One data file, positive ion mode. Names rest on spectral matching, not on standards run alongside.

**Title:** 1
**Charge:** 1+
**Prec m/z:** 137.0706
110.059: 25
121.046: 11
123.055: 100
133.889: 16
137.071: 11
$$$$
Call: Ion formula C7H9N2O+; adduct and structure open. Observed at 44 s. CE 15.
Peaks: 110.059 = C6H8NO+ (HCN lost) | 123.055 = C6H7N2O+ (CH2 lost) | 137.071 = precursor

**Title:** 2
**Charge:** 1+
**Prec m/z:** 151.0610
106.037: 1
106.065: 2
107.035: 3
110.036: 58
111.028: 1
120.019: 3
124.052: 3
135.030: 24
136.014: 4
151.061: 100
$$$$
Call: Ion formula C6H7N4O+; adduct and structure open. Class: Imidazopyrimidines. Observed at 107 s. CE 15.
Peaks: 107.035 = C4H3N4+ (C2H4O lost) | 110.036 = C4H4N3O+ (C2H3N lost) | 124.052 = C5H6N3O+ (HCN lost) | 135.030 = C5H3N4O+ (CH4 lost) | 151.061 = precursor

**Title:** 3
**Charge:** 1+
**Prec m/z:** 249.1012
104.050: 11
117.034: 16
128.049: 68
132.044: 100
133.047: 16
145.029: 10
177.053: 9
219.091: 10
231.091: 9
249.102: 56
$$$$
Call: C16H13N2O+; most likely C16H12N2O as [M+H]+. No structure assigned. Observed at 140 s. CE 15.
Peaks: 104.050 = C7H6N+ | 117.034 = C8H5O+ | 128.049 = C9H6N+ | 132.044 = C8H6NO+ | 219.091 = C15H11N2+ (CH2O lost) | 231.091 = C16H11N2+ (H2O lost) | 249.102 = precursor
Possible structures for C16H12N2O [M+H]+ (probability): 2-(1H-indol-3-yl)-1,2-dihydroindol-3-one, O=C1c2ccccc2NC1c1c[nH]c2ccccc12 0.26 | something else 0.74

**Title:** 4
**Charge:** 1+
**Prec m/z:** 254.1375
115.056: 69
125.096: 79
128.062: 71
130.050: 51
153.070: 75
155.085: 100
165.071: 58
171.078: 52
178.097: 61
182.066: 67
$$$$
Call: Ion formula C13H20NO4+; adduct and structure open. This ion alone may not settle the call. Observed at 270 s. CE 15.
Peaks: 115.056 = C9H7+ | 125.096 = C8H13O+ | 130.050 = C5H8NO3+ | 153.070 = C12H9+ | 155.085 = C12H11+ (CH9NO4 lost) | 165.071 = C13H9+ (H11NO4 lost)

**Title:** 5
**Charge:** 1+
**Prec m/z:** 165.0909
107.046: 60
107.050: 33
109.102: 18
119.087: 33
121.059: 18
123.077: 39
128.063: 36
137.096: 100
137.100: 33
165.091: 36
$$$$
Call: C10H13O2+; most likely C10H12O2 as [M+H]+. No structure assigned. Observed at 301 s. CE 15.
Peaks: 107.050 = C7H7O+ (C3H6O lost) | 109.102 = C8H13+ (C2O2 lost) | 119.087 = C9H11+ (CH2O2 lost) | 137.096 = C9H13O+ (CO lost) | 165.091 = precursor
Possible structures for C10H12O2 [M+H]+ (probability): CC1=C2CCC(C)C=C2OC1=O 0.43 | 6-methylbicyclo[4.2.1]non-3-ene-7,9-dione, CC12CC=CCC(CC1=O)C2=O 0.08 | 2,5-dimethylbicyclo[3.2.1]oct-2-ene-6,8-dione, CC1=CCC2(C)C(=O)CC1C2=O 0.06 | something else 0.43

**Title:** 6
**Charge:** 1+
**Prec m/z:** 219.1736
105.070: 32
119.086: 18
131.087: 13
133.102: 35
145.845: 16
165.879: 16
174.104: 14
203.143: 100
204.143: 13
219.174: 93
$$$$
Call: Ion formula C15H23O+; adduct and structure open. Observed at 410 s. CE 15.
Peaks: 105.070 = C8H9+ | 119.086 = C9H11+ | 133.102 = C10H13+ (C5H10O lost) | 203.143 = C14H19O+ (CH4 lost) | 219.174 = precursor

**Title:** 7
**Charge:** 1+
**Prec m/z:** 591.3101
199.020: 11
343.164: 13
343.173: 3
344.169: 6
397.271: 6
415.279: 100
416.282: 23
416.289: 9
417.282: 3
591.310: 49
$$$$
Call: Level 3: C30H48O10 | [M+Na]+ | CC(CCC(=O)O)C1CCC2C3CCC4CC(OC5OC(C(=O)O)C(O)C(O)C5O)CCC4(C)C3CC(O)C12C or isomer. Class: Lipids and lipid-like molecules / Steroids and steroid derivatives. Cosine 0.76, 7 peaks. Observed at 415 s. CE 15.
Peaks: 199.020 = C6H8NaO6+ | 415.279 = C24H40NaO4+ | 591.310 = precursor

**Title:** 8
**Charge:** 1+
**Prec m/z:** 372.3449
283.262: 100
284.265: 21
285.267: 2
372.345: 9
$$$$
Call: Ion formula C22H46NO3+; adduct and structure open. Observed at 511 s. CE 15.
Peaks: 283.262 = C18H35O2+ (C4H11NO lost) | 372.345 = precursor

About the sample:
Acquired on: Waters SYNAPT G2-S
